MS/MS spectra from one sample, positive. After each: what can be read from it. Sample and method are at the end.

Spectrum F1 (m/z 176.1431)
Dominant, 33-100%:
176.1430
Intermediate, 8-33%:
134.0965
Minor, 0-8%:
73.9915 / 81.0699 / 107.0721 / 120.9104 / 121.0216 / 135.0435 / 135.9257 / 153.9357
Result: Ion formula C12H18N+; adduct and structure open. Retention time: 466 s.
Fragment ions: 81.0699 = C6H9+; 134.0965 = C9H12N+; 176.1430 = precursor

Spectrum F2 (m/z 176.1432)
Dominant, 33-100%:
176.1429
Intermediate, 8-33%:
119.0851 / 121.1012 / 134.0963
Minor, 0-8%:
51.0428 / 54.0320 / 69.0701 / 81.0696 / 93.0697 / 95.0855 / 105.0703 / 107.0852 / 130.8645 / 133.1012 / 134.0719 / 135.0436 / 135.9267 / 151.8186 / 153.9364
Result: Ion formula C12H18N+; adduct and structure open. Retention time: 481 s.
Fragment ions: 69.0701 = C5H9+; 81.0696 = C6H9+; 93.0697 = C7H9+; 95.0855 = C7H11+; 105.0703 = C8H9+; 107.0852 = C8H11+; 119.0851 = C9H11+; 121.1012 = C9H13+; 133.1012 = C10H13+; 134.0963 = C9H12N+; 176.1429 = precursor

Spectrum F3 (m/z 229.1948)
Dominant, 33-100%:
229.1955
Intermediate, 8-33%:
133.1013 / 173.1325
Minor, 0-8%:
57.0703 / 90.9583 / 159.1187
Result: Ion formula C17H25+; adduct and structure open. Retention time: 487 s.
Fragment ions: 57.0703 = C4H9+; 133.1013 = C10H13+; 173.1325 = C13H17+; 229.1955 = precursor

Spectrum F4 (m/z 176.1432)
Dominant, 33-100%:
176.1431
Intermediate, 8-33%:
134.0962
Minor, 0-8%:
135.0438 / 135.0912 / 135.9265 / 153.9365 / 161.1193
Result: Ion formula C12H18N+; adduct and structure open. Retention time: 515 s.
Fragment ions: 134.0962 = C9H12N+; 176.1431 = precursor

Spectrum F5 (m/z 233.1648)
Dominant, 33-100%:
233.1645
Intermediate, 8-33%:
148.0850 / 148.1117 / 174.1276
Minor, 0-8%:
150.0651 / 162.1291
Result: Ion formula C14H21N2O+; adduct and structure open. Retention time: 544 s.
Fragment ions: 148.1117 = C10H14N+; 174.1276 = C12H16N+; 233.1645 = precursor

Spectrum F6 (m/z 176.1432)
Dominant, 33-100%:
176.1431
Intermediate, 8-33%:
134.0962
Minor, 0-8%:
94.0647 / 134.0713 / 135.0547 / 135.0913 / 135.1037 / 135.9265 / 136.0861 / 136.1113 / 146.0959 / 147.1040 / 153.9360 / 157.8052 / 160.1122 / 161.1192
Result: Ion formula C12H18N+; adduct and structure open. Retention time: 545 s.
Fragment ions: 94.0647 = C6H8N+; 134.0962 = C9H12N+; 136.1113 = C9H14N+; 146.0959 = C10H12N+; 160.1122 = C11H14N+; 176.1431 = precursor

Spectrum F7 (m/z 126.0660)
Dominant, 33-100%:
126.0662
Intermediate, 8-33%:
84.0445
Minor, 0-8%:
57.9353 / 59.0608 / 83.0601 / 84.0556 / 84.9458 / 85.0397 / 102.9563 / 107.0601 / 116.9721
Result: Ion C5H8N3O+, likely [M+H]+ of C5H7N3O; structure open. Retention time: 560 s.
Fragment ions: 59.0608 = C2H7N2+; 83.0601 = C4H7N2+; 84.0445 = C4H6NO+; 84.0556 = C3H6N3+; 85.0397 = C3H5N2O+; 126.0662 = precursor
Chance of each structure for C5H7N3O [M+H]+: 48% 2-amino-4-hydroxy-6-methylpyrimidine, Cc1cc(O)nc(N)n1; 52% other

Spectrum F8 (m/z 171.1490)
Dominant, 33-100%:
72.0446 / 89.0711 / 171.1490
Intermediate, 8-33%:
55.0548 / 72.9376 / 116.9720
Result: Ion C9H19N2O+, likely [M+H]+ of C9H18N2O; structure open. Retention time: 590 s.
Fragment ions: 55.0548 = C4H7+; 72.0446 = C3H6NO+; 89.0711 = C3H9N2O+; 171.1490 = precursor
Chance of each structure for C9H18N2O [M+H]+: 44% 3-Cyclohexyl-1,1-dimethylurea, CN(C)C(=O)NC1CCCCC1; 4% 1,1-dimethyl-3-(3-methylcyclopentyl)urea, CC1CCC(NC(=O)N(C)C)C1; 52% other

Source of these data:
Organism or sample type: Rattus
Instrument: Q Exactive
Preparation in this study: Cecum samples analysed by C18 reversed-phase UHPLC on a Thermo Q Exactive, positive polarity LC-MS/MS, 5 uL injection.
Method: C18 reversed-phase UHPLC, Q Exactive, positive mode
Material: cecum
Study: SEED - Rat Cecum
Repository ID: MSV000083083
